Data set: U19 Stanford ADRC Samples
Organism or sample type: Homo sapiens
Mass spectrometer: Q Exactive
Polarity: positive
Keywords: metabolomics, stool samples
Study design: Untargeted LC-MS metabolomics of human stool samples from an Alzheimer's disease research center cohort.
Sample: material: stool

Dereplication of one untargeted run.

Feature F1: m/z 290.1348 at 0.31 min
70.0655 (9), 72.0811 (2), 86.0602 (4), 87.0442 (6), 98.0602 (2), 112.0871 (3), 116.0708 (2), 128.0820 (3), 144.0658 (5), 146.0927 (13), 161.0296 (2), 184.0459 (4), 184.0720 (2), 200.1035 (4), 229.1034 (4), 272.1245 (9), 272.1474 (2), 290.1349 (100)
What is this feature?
Tentative composition C11H20N3O6+. Confidence 0.77.
Peaks: 290.1349 C11H20N3O6+ precursor; 272.1245 C11H18N3O5+ loss of H2O; 200.1035 C8H14N3O3+ loss of C3H6O3; 184.0720 C7H10N3O3+; 146.0927 C5H12N3O2+; 144.0658 C6H10NO3+; 128.0820 C5H10N3O+; 116.0708 C5H10NO2+; 112.0871 C5H10N3+; 98.0602 C5H8NO+; 87.0442 C4H7O2+; 86.0602 C4H8NO+; 72.0811 C4H10N+; 70.0655 C4H8N+

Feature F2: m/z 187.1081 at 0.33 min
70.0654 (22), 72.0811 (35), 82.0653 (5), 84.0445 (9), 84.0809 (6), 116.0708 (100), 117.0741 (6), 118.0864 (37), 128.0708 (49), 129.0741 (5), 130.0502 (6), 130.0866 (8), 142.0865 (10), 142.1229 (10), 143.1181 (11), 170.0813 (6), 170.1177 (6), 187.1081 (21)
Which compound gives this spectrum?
Ion formula C8H15N2O3+; adduct and structure open. Likely class: Carboxylic acids and derivatives. Confidence 1.00.
Peaks: 187.1081 C8H15N2O3+ precursor; 170.0813 C8H12NO3+ loss of NH3; 143.1181 C7H15N2O+ loss of CO2; 142.0865 C7H12NO2+ loss of CH3NO; 130.0866 C6H12NO2+ loss of C2H3NO; 130.0502 C5H8NO3+ loss of C3H7N; 128.0708 C6H10NO2+ loss of C2H5NO; 118.0864 C5H12NO2+ loss of C3H3NO; 116.0708 C5H10NO2+ loss of C3H5NO; 84.0809 C5H10N+; 84.0445 C4H6NO+; 82.0653 C5H8N+; 72.0811 C4H10N+; 70.0654 C4H8N+

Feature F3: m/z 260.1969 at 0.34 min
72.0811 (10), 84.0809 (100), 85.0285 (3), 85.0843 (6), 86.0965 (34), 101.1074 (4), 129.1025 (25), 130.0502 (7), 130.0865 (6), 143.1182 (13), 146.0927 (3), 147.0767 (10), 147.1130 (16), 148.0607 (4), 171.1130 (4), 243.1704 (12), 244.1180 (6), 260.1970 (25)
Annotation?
Ion C12H26N3O3+, likely [M+H]+ of C12H25N3O3; structure open. Confidence 0.94.
Peaks: 260.1970 C12H26N3O3+ precursor; 243.1704 C12H23N2O3+ loss of NH3; 147.1130 C6H15N2O2+; 147.0767 C5H11N2O3+; 143.1182 C7H15N2O+; 130.0865 C6H12NO2+; 130.0502 C5H8NO3+; 129.1025 C6H13N2O+; 101.1074 C5H13N2+; 86.0965 C5H12N+; 84.0809 C5H10N+; 72.0811 C4H10N+
Possible structures for C12H25N3O3 [M+H]+ (probability): isoleucyl-lysine, CCC(C)C(N)C(=O)NC(CCCCN)C(=O)O (17%); leucyllysine, CC(C)CC(N)C(=O)NC(CCCCN)C(=O)O (10%); H-Lys-Leu-OH, CC(C)CC(NC(=O)C(N)CCCCN)C(=O)O (4%); Lysyl-Isoleucine, CCC(C)C(NC(=O)C(N)CCCCN)C(=O)O (4%); other (65%)

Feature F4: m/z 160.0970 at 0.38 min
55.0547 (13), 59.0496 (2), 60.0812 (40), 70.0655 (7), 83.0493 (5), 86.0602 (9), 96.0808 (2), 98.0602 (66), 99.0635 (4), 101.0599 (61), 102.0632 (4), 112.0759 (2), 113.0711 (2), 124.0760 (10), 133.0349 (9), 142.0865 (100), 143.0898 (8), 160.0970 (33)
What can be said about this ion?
Ion C7H14NO3+, likely [M+H]+ of C7H13NO3; structure open. Confidence 0.93.
Peaks: 160.0970 C7H14NO3+ precursor; 142.0865 C7H12NO2+ loss of H2O; 124.0760 C7H10NO+ loss of 2 H2O; 101.0599 C5H9O2+ loss of C2H5NO; 98.0602 C5H8NO+ loss of C2H6O2; 86.0602 C4H8NO+ loss of C3H6O2; 83.0493 C5H7O+ loss of C2H7NO2; 70.0655 C4H8N+ loss of C3H6O3; 60.0812 C3H10N+; 55.0547 C4H7+
Possible structures for C7H13NO3 [M+H]+ (probability): C2:0 N-Acyl 5-aminovaleric acid, CC(=O)NCCCCC(=O)O (28%); 1-(2,3-dihydroxypropyl)pyrrolidin-2-one, O=C1CCCN1CC(O)CO (in silico) (3%); other (69%)

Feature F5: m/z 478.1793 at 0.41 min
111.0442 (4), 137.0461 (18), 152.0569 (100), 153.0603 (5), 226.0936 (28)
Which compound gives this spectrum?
Unknown.

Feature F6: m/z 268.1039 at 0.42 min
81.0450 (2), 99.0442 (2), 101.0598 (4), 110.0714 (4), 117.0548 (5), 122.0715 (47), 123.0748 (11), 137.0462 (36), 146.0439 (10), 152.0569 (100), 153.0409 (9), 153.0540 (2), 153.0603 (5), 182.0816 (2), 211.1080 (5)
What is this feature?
Ion C10H14N5O4+, likely [M+H]+ of C10H13N5O4; structure open. Confidence 0.97.
Peaks: 153.0409 C5H5N4O2+; 152.0569 C5H6N5O+; 137.0462 C5H5N4O+; 122.0715 C6H8N3+; 117.0548 C5H9O3+; 110.0714 C5H8N3+

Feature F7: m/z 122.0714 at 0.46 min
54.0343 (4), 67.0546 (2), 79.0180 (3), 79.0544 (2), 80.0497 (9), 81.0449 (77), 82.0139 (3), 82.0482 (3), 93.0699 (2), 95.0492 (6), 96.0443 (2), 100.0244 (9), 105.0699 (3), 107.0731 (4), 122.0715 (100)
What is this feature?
Ion formula C6H8N3+; adduct and structure open. Confidence 1.00.
Peaks: 122.0715 C6H8N3+ precursor; 81.0449 C4H5N2+ loss of C2H3N; 80.0497 C5H6N+ loss of CH2N2; 54.0343 C3H4N+ loss of C3H4N2

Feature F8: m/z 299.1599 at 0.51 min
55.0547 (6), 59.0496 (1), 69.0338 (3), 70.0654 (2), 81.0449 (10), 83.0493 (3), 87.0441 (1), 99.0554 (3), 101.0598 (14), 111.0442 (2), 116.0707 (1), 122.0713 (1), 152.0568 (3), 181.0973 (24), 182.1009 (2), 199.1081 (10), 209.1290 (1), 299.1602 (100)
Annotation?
Tentative composition C14H23N2O5+. This ion alone may not settle the call. Confidence 0.87.
Peaks: 299.1602 C14H23N2O5+ precursor; 209.1290 C11H17N2O2+ loss of C3H6O3; 199.1081 C9H15N2O3+; 181.0973 C9H13N2O2+; 116.0707 C5H10NO2+; 111.0442 C6H7O2+; 101.0598 C5H9O2+; 99.0554 C4H7N2O+; 87.0441 C4H7O2+; 83.0493 C5H7O+; 81.0449 C4H5N2+; 70.0654 C4H8N+; 69.0338 C4H5O+; 59.0496 C3H7O+; 55.0547 C4H7+

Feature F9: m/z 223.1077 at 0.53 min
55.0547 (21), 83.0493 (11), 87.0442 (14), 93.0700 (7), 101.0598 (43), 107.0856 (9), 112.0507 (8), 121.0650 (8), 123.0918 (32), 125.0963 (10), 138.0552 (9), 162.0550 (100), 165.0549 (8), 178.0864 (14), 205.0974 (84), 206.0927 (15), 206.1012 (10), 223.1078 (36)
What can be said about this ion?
Ion formula C11H15N2O3+; adduct and structure open. Confidence 0.99.
Peaks: 223.1078 C11H15N2O3+ precursor; 205.0974 C11H13N2O2+ loss of H2O; 178.0864 C10H12NO2+ loss of CH3NO; 165.0549 C9H9O3+ loss of C2H6N2; 162.0550 C9H8NO2+ loss of C2H7NO; 138.0552 C7H8NO2+ loss of C4H7NO; 123.0918 C7H11N2+; 121.0650 C8H9O+; 107.0856 C8H11+; 101.0598 C5H9O2+; 93.0700 C7H9+; 87.0442 C4H7O2+; 83.0493 C5H7O+; 55.0547 C4H7+

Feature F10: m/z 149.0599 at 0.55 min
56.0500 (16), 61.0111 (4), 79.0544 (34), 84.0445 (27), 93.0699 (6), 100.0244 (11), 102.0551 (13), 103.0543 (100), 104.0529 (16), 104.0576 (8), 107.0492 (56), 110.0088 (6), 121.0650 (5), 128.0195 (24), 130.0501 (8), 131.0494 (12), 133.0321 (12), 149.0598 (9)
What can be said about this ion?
Ion C9H9O2+, likely [M+H]+ of C9H8O2; structure open. Confidence 0.98.
Peaks: 149.0598 C9H9O2+ precursor; 131.0494 C9H7O+ loss of H2O; 121.0650 C8H9O+ loss of CO; 107.0492 C7H7O+ loss of C2H2O; 103.0543 C8H7+ loss of CH2O2; 93.0699 C7H9+ loss of C2O2; 79.0544 C6H7+ loss of C3H2O2

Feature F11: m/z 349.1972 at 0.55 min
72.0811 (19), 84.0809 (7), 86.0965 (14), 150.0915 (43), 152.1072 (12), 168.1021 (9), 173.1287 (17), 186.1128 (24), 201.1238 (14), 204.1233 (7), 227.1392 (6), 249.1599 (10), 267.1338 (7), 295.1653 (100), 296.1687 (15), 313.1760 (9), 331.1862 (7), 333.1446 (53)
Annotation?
Ion C15H29N2O7+, likely [M+H]+ of C15H28N2O7; structure open. Likely class: Carboxylic acids and derivatives. Confidence 0.92.
Peaks: 331.1862 C15H27N2O6+ loss of H2O; 313.1760 C15H25N2O5+ loss of 2 H2O; 295.1653 C15H23N2O4+ loss of 3 H2O; 267.1338 C13H19N2O4+ loss of C2H10O3; 249.1599 C14H21N2O2+; 227.1392 C11H19N2O3+; 204.1233 C9H18NO4+; 201.1238 C9H17N2O3+; 186.1128 C9H16NO3+; 173.1287 C8H17N2O2+; 168.1021 C9H14NO2+; 152.1072 C9H14NO+; 150.0915 C9H12NO+; 86.0965 C5H12N+; 84.0809 C5H10N+; 72.0811 C4H10N+

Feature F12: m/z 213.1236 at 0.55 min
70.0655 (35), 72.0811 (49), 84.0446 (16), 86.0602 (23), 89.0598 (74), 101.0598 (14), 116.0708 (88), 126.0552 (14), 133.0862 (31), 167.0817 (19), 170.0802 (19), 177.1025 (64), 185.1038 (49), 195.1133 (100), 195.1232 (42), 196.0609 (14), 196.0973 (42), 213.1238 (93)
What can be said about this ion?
Ion formula C10H17N2O3+; adduct and structure open. Confidence 0.97.
Peaks: 213.1238 C10H17N2O3+ precursor; 196.0973 C10H14NO3+ loss of NH3; 195.1133 C10H15N2O2+ loss of H2O; 177.1025 C10H13N2O+ loss of 2 H2O; 167.0817 C8H11N2O2+ loss of C2H6O; 133.0862 C6H13O3+ loss of C4H4N2; 126.0552 C6H8NO2+ loss of C4H9NO; 116.0708 C5H10NO2+ loss of C5H7NO; 101.0598 C5H9O2+; 89.0598 C4H9O2+; 86.0602 C4H8NO+; 84.0446 C4H6NO+; 72.0811 C4H10N+; 70.0655 C4H8N+

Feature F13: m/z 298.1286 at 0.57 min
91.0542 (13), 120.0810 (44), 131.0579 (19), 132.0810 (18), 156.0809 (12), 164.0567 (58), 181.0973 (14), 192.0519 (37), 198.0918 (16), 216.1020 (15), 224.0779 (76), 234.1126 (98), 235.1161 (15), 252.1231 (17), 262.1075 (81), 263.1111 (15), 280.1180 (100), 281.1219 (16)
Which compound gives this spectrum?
Ion C14H20NO6+, likely [M+H]+ of C14H19NO6; structure open. Likely class: Carboxylic acids and derivatives. Confidence 0.93.
Peaks: 280.1180 C14H18NO5+ loss of H2O; 262.1075 C14H16NO4+ loss of 2 H2O; 252.1231 C13H18NO4+ loss of CH2O2; 234.1126 C13H16NO3+ loss of CH2O2 + H2O; 216.1020 C13H14NO2+ loss of CH6O4; 198.0918 C13H12NO+; 156.0809 C11H10N+; 132.0810 C9H10N+; 120.0810 C8H10N+; 91.0542 C7H7+
Possible structures for C14H19NO6 [M+H]+ (probability): O=C(O)C(Cc1ccccc1)NCC1(O)OCC(O)C1O (24%); O=C(O)C(Cc1ccccc1)NCC(=O)C(O)C(O)CO (19%); other (57%)

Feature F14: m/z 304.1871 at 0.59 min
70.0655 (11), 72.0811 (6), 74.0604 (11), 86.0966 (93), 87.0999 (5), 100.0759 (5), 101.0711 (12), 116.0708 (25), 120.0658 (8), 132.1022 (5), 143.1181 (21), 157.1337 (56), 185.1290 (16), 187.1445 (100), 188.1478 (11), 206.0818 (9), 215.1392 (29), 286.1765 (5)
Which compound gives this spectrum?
Ion C13H26N3O5+, likely [M+H]+ of C13H25N3O5; structure open. Confidence 0.95.
Peaks: 286.1765 C13H24N3O4+ loss of H2O; 215.1392 C10H19N2O3+ loss of C3H7NO2; 187.1445 C9H19N2O2+; 185.1290 C9H17N2O2+; 157.1337 C8H17N2O+; 143.1181 C7H15N2O+; 132.1022 C6H14NO2+; 120.0658 C4H10NO3+; 116.0708 C5H10NO2+; 101.0711 C4H9N2O+; 100.0759 C5H10NO+; 86.0966 C5H12N+; 74.0604 C3H8NO+; 72.0811 C4H10N+; 70.0655 C4H8N+
Possible structures for C13H25N3O5 [M+H]+ (probability): Leu-Ala-Thr, CC(C)CC(N)C(=O)NC(C)C(=O)NC(C(=O)O)C(C)O (11%); other (89%)

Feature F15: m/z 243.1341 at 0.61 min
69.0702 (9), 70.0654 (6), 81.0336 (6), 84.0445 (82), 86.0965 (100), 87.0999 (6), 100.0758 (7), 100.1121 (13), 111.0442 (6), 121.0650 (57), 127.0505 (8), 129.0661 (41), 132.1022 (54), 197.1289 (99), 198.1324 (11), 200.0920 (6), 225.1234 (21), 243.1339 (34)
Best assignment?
Level 3: related to the [M+H]+ ion of Pyroglutamylvaline, CC(C)C(NC(=O)C1CCC(=O)N1)C(=O)O, with +CH2 (+14.0157 Da). Formula C11H18N2O4, [M+H]+. The scaffold is a hypothesis.
Peaks: 243.1339 C11H19N2O4+ precursor; 225.1234 C11H17N2O3+ loss of H2O; 197.1289 C10H17N2O2+ loss of CH2O2; 132.1022 C6H14NO2+; 129.0661 C5H9N2O2+; 100.1121 C6H14N+; 100.0758 C5H10NO+; 86.0965 C5H12N+; 84.0445 C4H6NO+; 70.0654 C4H8N+; 69.0702 C5H9+

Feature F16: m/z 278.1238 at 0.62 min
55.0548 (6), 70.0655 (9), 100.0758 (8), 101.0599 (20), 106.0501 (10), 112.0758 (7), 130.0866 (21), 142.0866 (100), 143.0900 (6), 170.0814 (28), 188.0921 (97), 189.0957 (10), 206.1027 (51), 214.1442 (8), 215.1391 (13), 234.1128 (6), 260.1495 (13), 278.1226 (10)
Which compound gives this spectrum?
Ion C11H20NO7+, likely [M+H]+ of C11H19NO7; structure open. Confidence 0.98.
Peaks: 278.1226 C11H20NO7+ precursor; 206.1027 C8H16NO5+ loss of C3H4O2; 188.0921 C8H14NO4+ loss of C3H6O3; 170.0814 C8H12NO3+; 142.0866 C7H12NO2+; 130.0866 C6H12NO2+; 112.0758 C6H10NO+; 106.0501 C3H8NO3+; 101.0599 C5H9O2+; 100.0758 C5H10NO+; 70.0655 C4H8N+; 55.0548 C4H7+

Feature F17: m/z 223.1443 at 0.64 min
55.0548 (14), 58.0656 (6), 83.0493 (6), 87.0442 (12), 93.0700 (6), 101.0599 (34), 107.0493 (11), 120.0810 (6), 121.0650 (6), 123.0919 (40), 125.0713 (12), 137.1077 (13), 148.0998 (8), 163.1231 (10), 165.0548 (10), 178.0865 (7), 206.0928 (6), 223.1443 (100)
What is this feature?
Tentative composition C12H19N2O2+. Confidence 0.89.
Peaks: 223.1443 C12H19N2O2+ precursor; 178.0865 C10H12NO2+ loss of C2H7N; 163.1231 C10H15N2+ loss of C2H4O2; 148.0998 C9H12N2+•; 137.1077 C8H13N2+ loss of C4H6O2; 125.0713 C6H9N2O+ loss of C6H10O; 123.0919 C7H11N2+; 121.0650 C8H9O+; 120.0810 C8H10N+; 107.0493 C7H7O+; 101.0599 C5H9O2+; 93.0700 C7H9+; 87.0442 C4H7O2+; 83.0493 C5H7O+; 58.0656 C3H8N+; 55.0548 C4H7+

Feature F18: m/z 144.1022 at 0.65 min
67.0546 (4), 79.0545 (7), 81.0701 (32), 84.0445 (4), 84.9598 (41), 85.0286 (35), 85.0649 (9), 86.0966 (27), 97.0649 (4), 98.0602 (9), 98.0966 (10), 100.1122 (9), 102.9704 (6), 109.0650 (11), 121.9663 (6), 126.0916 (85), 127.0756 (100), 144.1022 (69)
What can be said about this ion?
Ion formula C7H14NO2+; adduct and structure open. Confidence 0.99.
Peaks: 144.1022 C7H14NO2+ precursor; 127.0756 C7H11O2+ loss of NH3; 126.0916 C7H12NO+ loss of H2O; 109.0650 C7H9O+ loss of H2O + NH3; 100.1122 C6H14N+ loss of CO2; 98.0966 C6H12N+ loss of CH2O2; 98.0602 C5H8NO+ loss of C2H6O; 86.0966 C5H12N+ loss of C2H2O2; 85.0649 C5H9O+ loss of C2H5NO; 85.0286 C4H5O2+ loss of C3H9N; 81.0701 C6H9+ loss of CH5NO2; 79.0545 C6H7+ loss of CH7NO2

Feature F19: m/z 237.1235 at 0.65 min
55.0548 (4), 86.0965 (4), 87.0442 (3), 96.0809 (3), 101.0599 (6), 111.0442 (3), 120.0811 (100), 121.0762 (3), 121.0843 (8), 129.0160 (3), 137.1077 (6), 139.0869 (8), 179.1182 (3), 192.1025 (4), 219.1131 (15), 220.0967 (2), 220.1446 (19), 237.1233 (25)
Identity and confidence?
Ion C12H17N2O3+, likely [M+H]+ of C12H16N2O3; structure open. Confidence 0.96.
Peaks: 237.1233 C12H17N2O3+ precursor; 219.1131 C12H15N2O2+ loss of H2O; 139.0869 C7H11N2O+ loss of C5H6O2; 137.1077 C8H13N2+; 120.0811 C8H10N+; 101.0599 C5H9O2+; 55.0548 C4H7+

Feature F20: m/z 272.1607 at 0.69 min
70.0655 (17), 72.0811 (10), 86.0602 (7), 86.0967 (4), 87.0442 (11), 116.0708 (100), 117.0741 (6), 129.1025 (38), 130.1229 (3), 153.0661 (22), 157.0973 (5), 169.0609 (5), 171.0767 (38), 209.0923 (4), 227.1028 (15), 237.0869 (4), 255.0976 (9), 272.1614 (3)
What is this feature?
Ion C12H22N3O4+, likely [M+H]+ of C12H21N3O4; structure open. Likely class: Carboxylic acids and derivatives. Confidence 0.97.
Peaks: 272.1614 C12H22N3O4+ precursor; 227.1028 C10H15N2O4+ loss of C2H7N; 209.0923 C10H13N2O3+ loss of C2H9NO; 171.0767 C7H11N2O3+; 169.0609 C7H9N2O3+; 157.0973 C7H13N2O2+; 153.0661 C7H9N2O2+; 129.1025 C6H13N2O+; 116.0708 C5H10NO2+; 87.0442 C4H7O2+; 86.0602 C4H8NO+; 72.0811 C4H10N+; 70.0655 C4H8N+
Possible structures for C12H21N3O4 [M+H]+ (probability): Gly-Val-Pro, CC(C)C(NC(=O)CN)C(=O)N1CCCC1C(=O)O (13%); CCC(C)C(NC(N)=O)C(=O)N1CCCC1C(=O)O (in silico) (4%); other (83%)

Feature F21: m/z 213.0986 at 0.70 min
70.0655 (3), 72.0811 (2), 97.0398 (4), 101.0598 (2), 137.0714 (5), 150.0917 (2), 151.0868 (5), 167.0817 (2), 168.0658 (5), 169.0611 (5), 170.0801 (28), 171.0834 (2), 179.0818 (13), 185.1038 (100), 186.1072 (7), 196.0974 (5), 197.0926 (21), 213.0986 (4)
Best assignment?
Ion C8H13N4O3+, likely [M+H]+ of C8H12N4O3; structure open. Confidence 0.93.
Peaks: 213.0986 C8H13N4O3+ precursor; 185.1038 C7H13N4O2+ loss of CO; 170.0801 C6H10N4O2+•; 169.0611 C7H9N2O3+ loss of CH4N2; 137.0714 C7H9N2O+ loss of CH4N2O2
Possible structures for C8H12N4O3 [M+H]+ (probability): CN(C=O)c1c(N)n(C)c(=O)n(C)c1=O (48%); other (52%)

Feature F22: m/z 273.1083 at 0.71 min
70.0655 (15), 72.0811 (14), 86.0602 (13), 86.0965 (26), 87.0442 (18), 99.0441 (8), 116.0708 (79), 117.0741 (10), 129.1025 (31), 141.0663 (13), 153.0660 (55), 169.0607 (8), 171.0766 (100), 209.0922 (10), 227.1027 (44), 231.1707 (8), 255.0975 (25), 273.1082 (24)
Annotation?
Ion C11H17N2O6+, likely [M+H]+ of C11H16N2O6; structure open. Confidence 0.88.
Peaks: 273.1082 C11H17N2O6+ precursor; 255.0975 C11H15N2O5+ loss of H2O; 227.1027 C10H15N2O4+ loss of CH2O2; 209.0922 C10H13N2O3+ loss of CH2O2 + H2O; 171.0766 C7H11N2O3+; 169.0607 C7H9N2O3+; 153.0660 C7H9N2O2+; 141.0663 C6H9N2O2+; 129.1025 C6H13N2O+; 116.0708 C5H10NO2+; 99.0441 C5H7O2+; 87.0442 C4H7O2+; 86.0965 C5H12N+; 86.0602 C4H8NO+; 72.0811 C4H10N+; 70.0655 C4H8N+

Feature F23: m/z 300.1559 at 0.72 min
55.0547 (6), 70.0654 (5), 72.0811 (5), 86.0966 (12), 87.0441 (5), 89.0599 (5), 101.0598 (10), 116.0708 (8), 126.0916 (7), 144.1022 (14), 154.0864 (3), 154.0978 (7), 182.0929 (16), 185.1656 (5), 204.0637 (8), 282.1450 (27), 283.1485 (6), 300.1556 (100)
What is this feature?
Tentative composition C13H22N3O5+. Confidence 0.77.
Peaks: 300.1556 C13H22N3O5+ precursor; 282.1450 C13H20N3O4+ loss of H2O; 185.1656 C10H21N2O+; 182.0929 C8H12N3O2+; 154.0978 C7H12N3O+; 154.0864 C8H12NO2+; 144.1022 C7H14NO2+; 126.0916 C7H12NO+; 116.0708 C5H10NO2+; 101.0598 C5H9O2+; 89.0599 C4H9O2+; 87.0441 C4H7O2+; 86.0966 C5H12N+; 72.0811 C4H10N+; 70.0654 C4H8N+; 55.0547 C4H7+

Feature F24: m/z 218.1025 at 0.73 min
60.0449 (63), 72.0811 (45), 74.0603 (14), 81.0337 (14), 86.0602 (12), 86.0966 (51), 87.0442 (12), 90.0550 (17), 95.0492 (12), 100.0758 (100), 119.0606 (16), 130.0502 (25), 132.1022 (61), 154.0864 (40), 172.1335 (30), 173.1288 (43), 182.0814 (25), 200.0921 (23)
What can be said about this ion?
Ion C9H16NO5+, likely [M+H]+ of C9H15NO5; structure open. Confidence 0.98.
Peaks: 200.0921 C9H14NO4+ loss of H2O; 182.0814 C9H12NO3+ loss of 2 H2O; 154.0864 C8H12NO2+ loss of CH2O2 + H2O; 132.1022 C6H14NO2+ loss of C3H2O3; 130.0502 C5H8NO3+ loss of C4H8O2; 100.0758 C5H10NO+; 95.0492 C6H7O+; 90.0550 C3H8NO2+; 87.0442 C4H7O2+; 86.0966 C5H12N+; 86.0602 C4H8NO+; 81.0337 C5H5O+; 74.0603 C3H8NO+; 72.0811 C4H10N+; 60.0449 C2H6NO+

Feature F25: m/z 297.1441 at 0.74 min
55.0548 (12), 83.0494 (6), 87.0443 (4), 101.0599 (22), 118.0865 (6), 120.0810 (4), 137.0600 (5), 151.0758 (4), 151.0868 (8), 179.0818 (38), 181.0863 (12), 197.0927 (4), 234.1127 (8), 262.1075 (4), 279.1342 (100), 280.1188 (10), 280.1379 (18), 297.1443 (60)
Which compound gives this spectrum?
Level 4: C14H21N2O5+.
Peaks: 297.1443 C14H21N2O5+ precursor; 280.1188 C14H18NO5+ loss of NH3; 279.1342 C14H19N2O4+ loss of H2O; 262.1075 C14H16NO4+ loss of H2O + NH3; 234.1127 C13H16NO3+ loss of CH5NO2; 179.0818 C9H11N2O2+; 151.0868 C8H11N2O+; 137.0600 C8H9O2+; 120.0810 C8H10N+; 118.0865 C5H12NO2+; 101.0599 C5H9O2+; 87.0443 C4H7O2+; 83.0494 C5H7O+; 55.0548 C4H7+

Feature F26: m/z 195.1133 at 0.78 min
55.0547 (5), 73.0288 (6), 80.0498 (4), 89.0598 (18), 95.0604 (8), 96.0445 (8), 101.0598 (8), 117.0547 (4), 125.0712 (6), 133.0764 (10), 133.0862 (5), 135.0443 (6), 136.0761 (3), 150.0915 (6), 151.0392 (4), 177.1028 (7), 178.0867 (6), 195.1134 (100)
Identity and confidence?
Tentative composition C10H15N2O2+. Confidence 0.77.
Peaks: 195.1134 C10H15N2O2+ precursor; 178.0867 C10H12NO2+ loss of NH3; 177.1028 C10H13N2O+ loss of H2O; 150.0915 C9H12NO+ loss of CH3NO; 136.0761 C8H10NO+ loss of C2H5NO; 135.0443 C8H7O2+ loss of C2H8N2; 133.0764 C8H9N2+ loss of C2H6O2; 125.0712 C6H9N2O+ loss of C4H6O; 101.0598 C5H9O2+ loss of C5H6N2; 96.0445 C5H6NO+ loss of C5H9NO; 95.0604 C5H7N2+; 80.0498 C5H6N+; 73.0288 C3H5O2+; 55.0547 C4H7+

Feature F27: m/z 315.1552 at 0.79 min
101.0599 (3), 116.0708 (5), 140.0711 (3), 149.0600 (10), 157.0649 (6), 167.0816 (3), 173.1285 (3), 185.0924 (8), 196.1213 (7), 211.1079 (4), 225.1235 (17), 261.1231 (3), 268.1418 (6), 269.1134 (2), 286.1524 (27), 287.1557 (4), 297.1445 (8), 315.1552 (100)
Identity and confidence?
Tentative composition C14H23N2O6+. Confidence 0.81.
Peaks: 315.1552 C14H23N2O6+ precursor; 297.1445 C14H21N2O5+ loss of H2O; 286.1524 C13H22N2O5+•; 269.1134 C12H17N2O5+ loss of C2H6O; 268.1418 C13H20N2O4+•; 261.1231 C14H17N2O3+ loss of 3 H2O; 225.1235 C11H17N2O3+ loss of C3H6O3; 211.1079 C10H15N2O3+; 196.1213 C10H16N2O2+•; 185.0924 C8H13N2O3+; 173.1285 C8H17N2O2+; 167.0816 C8H11N2O2+; 157.0649 C11H9O+; 149.0600 C9H9O2+; 140.0711 C7H10NO2+; 116.0708 C5H10NO2+; 101.0599 C5H9O2+

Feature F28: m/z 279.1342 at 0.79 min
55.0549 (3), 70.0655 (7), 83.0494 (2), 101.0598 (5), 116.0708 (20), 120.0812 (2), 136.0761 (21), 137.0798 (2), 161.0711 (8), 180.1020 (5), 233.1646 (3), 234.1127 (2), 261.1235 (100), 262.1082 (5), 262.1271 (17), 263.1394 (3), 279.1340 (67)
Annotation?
Ion formula C14H19N2O4+; adduct and structure open. Likely class: Carboxylic acids and derivatives. Confidence 1.00.
Peaks: 279.1340 C14H19N2O4+ precursor; 262.1082 C14H16NO4+ loss of NH3; 261.1235 C14H17N2O3+ loss of H2O; 180.1020 C10H14NO2+ loss of C4H5NO2; 161.0711 C9H9N2O+; 136.0761 C8H10NO+; 116.0708 C5H10NO2+; 101.0598 C5H9O2+; 70.0655 C4H8N+

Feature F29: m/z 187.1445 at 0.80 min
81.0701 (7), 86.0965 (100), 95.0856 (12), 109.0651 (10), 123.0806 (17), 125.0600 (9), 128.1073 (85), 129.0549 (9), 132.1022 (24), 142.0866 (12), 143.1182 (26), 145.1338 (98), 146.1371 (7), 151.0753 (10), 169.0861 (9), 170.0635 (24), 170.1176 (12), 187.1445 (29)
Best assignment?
Ion formula C9H19N2O2+; adduct and structure open. Likely class: Carboxylic acids and derivatives. Confidence 1.00.
Peaks: 187.1445 C9H19N2O2+ precursor; 170.1176 C9H16NO2+ loss of NH3; 145.1338 C7H17N2O+ loss of C2H2O; 143.1182 C7H15N2O+ loss of C2H4O; 142.0866 C7H12NO2+ loss of C2H7N; 132.1022 C6H14NO2+ loss of C3H5N; 128.1073 C7H14NO+ loss of C2H5NO; 123.0806 C8H11O+ loss of CH8N2O; 109.0651 C7H9O+ loss of C2H10N2O; 95.0856 C7H11+ loss of C2H8N2O2; 86.0965 C5H12N+; 81.0701 C6H9+
